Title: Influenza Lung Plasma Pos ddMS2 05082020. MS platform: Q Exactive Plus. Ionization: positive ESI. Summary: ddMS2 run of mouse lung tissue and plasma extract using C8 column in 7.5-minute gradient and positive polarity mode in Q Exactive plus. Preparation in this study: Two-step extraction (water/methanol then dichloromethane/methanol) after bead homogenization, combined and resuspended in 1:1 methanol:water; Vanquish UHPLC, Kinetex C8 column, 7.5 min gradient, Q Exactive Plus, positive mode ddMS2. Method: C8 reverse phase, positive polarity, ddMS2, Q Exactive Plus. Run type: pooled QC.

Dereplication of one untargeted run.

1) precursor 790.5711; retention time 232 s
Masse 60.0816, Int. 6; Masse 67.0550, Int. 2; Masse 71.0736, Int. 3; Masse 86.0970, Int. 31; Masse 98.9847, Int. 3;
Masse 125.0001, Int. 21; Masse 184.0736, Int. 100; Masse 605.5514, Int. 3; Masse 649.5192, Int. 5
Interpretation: Lipid: PC O-38:7 (C46H80NO7P, [M+H]+).
Fragment ions: 184.0736: C5H15NO4P+ | 125.0001: C2H6O4P+ | 86.0970: C5H12N+ | 60.0816: C3H10N+

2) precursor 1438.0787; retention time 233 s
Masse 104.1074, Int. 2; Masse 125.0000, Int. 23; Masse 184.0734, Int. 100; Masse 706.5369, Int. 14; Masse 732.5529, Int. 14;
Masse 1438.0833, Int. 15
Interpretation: Not annotated.

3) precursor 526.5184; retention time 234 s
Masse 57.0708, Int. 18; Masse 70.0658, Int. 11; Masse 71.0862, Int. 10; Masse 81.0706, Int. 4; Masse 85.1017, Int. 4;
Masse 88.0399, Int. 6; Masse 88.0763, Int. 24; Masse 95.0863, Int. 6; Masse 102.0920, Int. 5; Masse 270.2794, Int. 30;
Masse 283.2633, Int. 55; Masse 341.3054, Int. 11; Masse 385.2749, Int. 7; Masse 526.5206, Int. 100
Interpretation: The ion is C33H68NO3+. Estimated probability 0.98.
Fragment ions: 526.5206: precursor | 341.3054: C21H41O3+ loss of C12H27N | 283.2633: C18H35O2+ | 270.2794: C17H36NO+ | 95.0863: C7H11+ | 85.1017: C6H13+ | 81.0706: C6H9+ | 71.0862: C5H11+ | 57.0708: C4H9+

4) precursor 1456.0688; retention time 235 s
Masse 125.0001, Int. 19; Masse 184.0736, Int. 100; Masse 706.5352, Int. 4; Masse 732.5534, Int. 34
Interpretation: No annotation.

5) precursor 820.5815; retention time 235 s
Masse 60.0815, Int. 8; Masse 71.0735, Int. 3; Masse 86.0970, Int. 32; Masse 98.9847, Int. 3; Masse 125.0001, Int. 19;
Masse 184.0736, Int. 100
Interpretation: The ion is C47H83NO8P+. Class: Glycerophospholipids. Estimated probability 0.99.
Fragment ions: 184.0736: C5H15NO4P+ | 125.0001: C2H6O4P+ | 86.0970: C5H12N+ | 60.0815: C3H10N+

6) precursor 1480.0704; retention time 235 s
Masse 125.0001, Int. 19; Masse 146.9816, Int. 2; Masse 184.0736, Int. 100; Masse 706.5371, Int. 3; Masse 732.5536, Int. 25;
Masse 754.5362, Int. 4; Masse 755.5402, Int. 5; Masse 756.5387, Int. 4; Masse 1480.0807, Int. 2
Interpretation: No annotation.

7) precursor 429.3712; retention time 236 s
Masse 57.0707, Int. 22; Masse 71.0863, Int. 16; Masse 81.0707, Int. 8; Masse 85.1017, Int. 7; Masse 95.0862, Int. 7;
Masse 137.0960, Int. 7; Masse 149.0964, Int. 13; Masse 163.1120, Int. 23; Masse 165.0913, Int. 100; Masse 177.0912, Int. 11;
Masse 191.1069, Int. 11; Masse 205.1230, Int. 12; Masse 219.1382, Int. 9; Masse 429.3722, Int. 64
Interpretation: The ion is C29H49O2+. Class: Prenol lipids. Estimated probability 0.98.
Fragment ions: 429.3722: precursor | 219.1382: C14H19O2+ | 205.1230: C13H17O2+ | 191.1069: C12H15O2+ | 177.0912: C11H13O2+ | 165.0913: C10H13O2+ | 163.1120: C11H15O+ | 149.0964: C10H13O+ | 137.0960: C9H13O+ | 95.0862: C7H11+ | 85.1017: C6H13+ | 81.0707: C6H9+ | 71.0863: C5H11+ | 57.0707: C4H9+
Structure candidates for C29H48O2 [M+H]+, most likely first: Cc1c(C)c2c(c(C)c1O)CCC(C)(C=CCC(C)CCCC(C)CCCC(C)C)O2 (0.26) | something else (0.74)

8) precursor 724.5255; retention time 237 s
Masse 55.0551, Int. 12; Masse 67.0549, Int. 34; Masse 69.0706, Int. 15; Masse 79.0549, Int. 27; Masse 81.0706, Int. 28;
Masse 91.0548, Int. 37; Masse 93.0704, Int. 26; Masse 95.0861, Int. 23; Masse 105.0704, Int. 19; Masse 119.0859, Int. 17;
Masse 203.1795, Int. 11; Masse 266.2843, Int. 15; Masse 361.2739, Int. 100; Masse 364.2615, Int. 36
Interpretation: Lipid PE O-36:5 (C41H74NO7P, [M+H]+); chains and positions are not fixed. Estimated probability 0.98.
Fragment ions: 364.2615: C18H39NO4P+ | 361.2739: C23H37O3+ | 266.2843: C18H36N+ | 203.1795: C15H23+ | 119.0859: C9H11+ | 105.0704: C8H9+ | 95.0861: C7H11+ | 93.0704: C7H9+ | 91.0548: C7H7+ | 81.0706: C6H9+ | 79.0549: C6H7+ | 69.0706: C5H9+ | 67.0549: C5H7+ | 55.0551: C4H7+

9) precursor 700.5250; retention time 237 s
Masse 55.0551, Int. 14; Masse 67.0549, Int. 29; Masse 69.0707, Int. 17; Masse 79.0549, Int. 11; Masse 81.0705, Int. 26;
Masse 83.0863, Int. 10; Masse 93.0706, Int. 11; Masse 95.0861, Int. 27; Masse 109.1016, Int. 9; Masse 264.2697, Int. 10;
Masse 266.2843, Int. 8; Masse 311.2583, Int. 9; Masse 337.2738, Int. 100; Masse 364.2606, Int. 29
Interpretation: The ion is C39H75NO7P+. Class: Glycerophospholipids. Estimated probability 1.00.
Fragment ions: 337.2738: C21H37O3+ | 311.2583: C19H35O3+ | 266.2843: C18H36N+ | 264.2697: C18H34N+ | 109.1016: C8H13+ | 95.0861: C7H11+ | 93.0706: C7H9+ | 83.0863: C6H11+ | 81.0705: C6H9+ | 79.0549: C6H7+ | 69.0707: C5H9+ | 67.0549: C5H7+ | 55.0551: C4H7+

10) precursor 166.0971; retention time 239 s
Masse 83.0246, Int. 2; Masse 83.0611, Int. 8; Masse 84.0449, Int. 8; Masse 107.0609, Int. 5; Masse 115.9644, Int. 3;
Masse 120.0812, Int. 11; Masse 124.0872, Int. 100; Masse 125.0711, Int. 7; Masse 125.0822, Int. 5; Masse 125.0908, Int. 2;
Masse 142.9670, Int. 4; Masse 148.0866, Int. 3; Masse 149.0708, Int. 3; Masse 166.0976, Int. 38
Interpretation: Ion C8H12N3O+, likely [M+H]+ of C8H11N3O; structure open. Estimated probability 0.84.
Fragment ions: 166.0976: precursor | 125.0711: C6H9N2O+ loss of C2H3N | 124.0872: C6H10N3+ loss of C2H2O | 107.0609: C6H7N2+ loss of C2H5NO | 84.0449: C4H6NO+ loss of C4H6N2 | 83.0611: C4H7N2+ loss of C4H5NO

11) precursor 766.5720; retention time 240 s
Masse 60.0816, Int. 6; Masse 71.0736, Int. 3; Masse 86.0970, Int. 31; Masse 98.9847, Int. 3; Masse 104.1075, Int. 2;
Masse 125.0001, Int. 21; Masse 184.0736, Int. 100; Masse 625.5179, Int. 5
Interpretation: Level 3: PC O-36:5 | C44H80NO7P | [M+H]+.
Fragment ions: 625.5179: C34H74O7P+ loss of C10H7N | 184.0736: C5H15NO4P+ | 125.0001: C2H6O4P+ | 86.0970: C5H12N+ | 60.0816: C3H10N+

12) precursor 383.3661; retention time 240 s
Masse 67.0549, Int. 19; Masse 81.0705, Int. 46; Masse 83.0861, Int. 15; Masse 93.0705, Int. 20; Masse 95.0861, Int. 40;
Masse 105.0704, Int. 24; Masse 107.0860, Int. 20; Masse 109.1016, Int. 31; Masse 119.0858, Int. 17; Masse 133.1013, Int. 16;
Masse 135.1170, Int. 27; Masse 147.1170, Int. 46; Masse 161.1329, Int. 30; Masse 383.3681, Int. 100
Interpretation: The ion is C28H47+. Class: Steroids and steroid derivatives. Estimated probability 1.00.
Fragment ions: 383.3681: precursor | 161.1329: C12H17+ | 147.1170: C11H15+ | 135.1170: C10H15+ | 133.1013: C10H13+ | 119.0858: C9H11+ | 109.1016: C8H13+ | 107.0860: C8H11+ | 105.0704: C8H9+ | 95.0861: C7H11+ | 93.0705: C7H9+ | 83.0861: C6H11+ | 81.0705: C6H9+ | 67.0549: C5H7+
Structure candidates, most likely first: Campesterol, CC(C)C(C)CCC(C)C1CCC2C3CC=C4CC(O)CCC4(C)C3CCC12C as [M+H-H2O]+ (0.26) | 6alpha-hydroxycampestanol, CC(C)C(C)CCC(C)C1CCC2C3CC(O)C4CC(O)CCC4(C)C3CCC12C as [M+H-2H2O]+ (0.04) | something else (0.70)

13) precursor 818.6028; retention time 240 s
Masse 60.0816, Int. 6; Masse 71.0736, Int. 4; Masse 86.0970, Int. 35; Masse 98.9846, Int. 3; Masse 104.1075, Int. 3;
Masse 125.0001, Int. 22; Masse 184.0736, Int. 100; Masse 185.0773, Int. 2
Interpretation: Level 3: PC O-40:7 | C48H84NO7P | [M+H]+.
Fragment ions: 184.0736: C5H15NO4P+ | 125.0001: C2H6O4P+ | 86.0970: C5H12N+ | 60.0816: C3H10N+

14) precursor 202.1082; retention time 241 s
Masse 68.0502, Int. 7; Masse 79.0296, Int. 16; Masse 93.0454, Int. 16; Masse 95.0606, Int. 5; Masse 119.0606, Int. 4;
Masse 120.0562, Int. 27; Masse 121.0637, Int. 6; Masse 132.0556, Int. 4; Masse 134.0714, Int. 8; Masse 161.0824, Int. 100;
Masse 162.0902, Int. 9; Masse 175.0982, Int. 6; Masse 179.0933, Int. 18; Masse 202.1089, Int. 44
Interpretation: The ion is C10H12N5+. Estimated probability 0.99.
Fragment ions: 202.1089: precursor | 175.0982: C9H11N4+ loss of HCN | 161.0824: C8H9N4+ loss of C2H3N | 134.0714: C7H8N3+ loss of C3H4N2 | 120.0562: C6H6N3+ loss of C4H6N2 | 119.0606: C7H7N2+ loss of C3H5N3 | 95.0606: C5H7N2+ loss of C5H5N3 | 93.0454: C5H5N2+ loss of C5H7N3 | 79.0296: C4H3N2+ loss of C6H9N3 | 68.0502: C4H6N+ loss of C6H6N4

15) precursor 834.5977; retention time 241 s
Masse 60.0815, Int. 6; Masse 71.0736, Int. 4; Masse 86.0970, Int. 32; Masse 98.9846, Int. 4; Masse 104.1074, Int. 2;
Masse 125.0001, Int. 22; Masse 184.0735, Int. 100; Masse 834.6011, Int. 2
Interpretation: Fragments are those of a phosphatidylcholine. Mass fits PC 40:6, C48H84NO8P, as [M+H]+. Sum composition; the individual chains are not resolved.
Fragment ions: 834.6011: precursor | 184.0735: C5H15NO4P+ | 125.0001: C2H6O4P+ | 86.0970: C5H12N+ | 60.0815: C3H10N+

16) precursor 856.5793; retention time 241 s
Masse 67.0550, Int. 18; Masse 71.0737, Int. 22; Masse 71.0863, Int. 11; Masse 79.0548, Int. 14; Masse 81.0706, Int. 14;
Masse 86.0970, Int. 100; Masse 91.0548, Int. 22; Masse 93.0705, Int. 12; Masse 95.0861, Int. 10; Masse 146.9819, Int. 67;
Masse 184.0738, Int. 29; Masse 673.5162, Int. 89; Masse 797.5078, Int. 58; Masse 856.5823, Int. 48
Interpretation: Ion C48H84NNaO8P+, likely [M+Na]+ of C48H84NO8P; structure open. Class: Glycerophospholipids. Estimated probability 0.92.
Fragment ions: 856.5823: precursor | 146.9819: C2H5NaO4P+ | 95.0861: C7H11+ | 93.0705: C7H9+ | 91.0548: C7H7+ | 86.0970: C5H12N+ | 81.0706: C6H9+ | 79.0548: C6H7+ | 71.0863: C5H11+ | 67.0550: C5H7+

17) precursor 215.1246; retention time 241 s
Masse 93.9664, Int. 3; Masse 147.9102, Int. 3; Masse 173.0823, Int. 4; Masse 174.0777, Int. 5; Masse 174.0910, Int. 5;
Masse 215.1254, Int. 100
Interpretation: Not annotated.

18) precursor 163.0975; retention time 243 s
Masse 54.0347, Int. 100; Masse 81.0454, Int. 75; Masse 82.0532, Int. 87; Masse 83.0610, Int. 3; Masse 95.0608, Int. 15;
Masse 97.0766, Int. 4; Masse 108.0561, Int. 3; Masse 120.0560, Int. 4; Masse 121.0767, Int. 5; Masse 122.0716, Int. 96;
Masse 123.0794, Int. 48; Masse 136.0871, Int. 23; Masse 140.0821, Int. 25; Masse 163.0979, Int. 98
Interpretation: The ion is C8H11N4+. Estimated probability 1.00.
Fragment ions: 163.0979: precursor | 136.0871: C7H10N3+ loss of HCN | 123.0794: C6H9N3+• | 122.0716: C6H8N3+ loss of C2H3N | 121.0767: C7H9N2+ loss of CH2N2 | 120.0560: C6H6N3+ loss of C2H5N | 97.0766: C5H9N2+ loss of C3H2N2 | 95.0608: C5H7N2+ loss of C3H4N2 | 81.0454: C4H5N2+ loss of C4H6N2 | 54.0347: C3H4N+ loss of C5H7N3

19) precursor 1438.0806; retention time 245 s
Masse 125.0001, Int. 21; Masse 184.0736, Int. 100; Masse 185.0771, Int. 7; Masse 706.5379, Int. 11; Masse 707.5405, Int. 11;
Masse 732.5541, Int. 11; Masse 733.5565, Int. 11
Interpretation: Unknown.

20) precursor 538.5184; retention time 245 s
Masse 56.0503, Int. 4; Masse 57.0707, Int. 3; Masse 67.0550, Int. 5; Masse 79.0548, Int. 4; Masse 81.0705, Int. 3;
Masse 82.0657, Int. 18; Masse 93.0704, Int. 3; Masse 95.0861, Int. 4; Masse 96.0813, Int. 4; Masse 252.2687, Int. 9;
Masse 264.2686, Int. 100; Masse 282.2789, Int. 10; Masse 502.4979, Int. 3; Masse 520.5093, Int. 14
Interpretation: ceramide; Cer 18:1;O2/16:0; C34H67NO3; [M+H]+. Double-bond positions are not determined.
Fragment ions: 520.5093: C34H66NO2+ loss of H2O | 264.2686: C18H34N+ | 252.2687: C17H34N+ | 96.0813: C6H10N+ | 82.0657: C5H8N+ | 67.0550: C5H7+ | 56.0503: C3H6N+
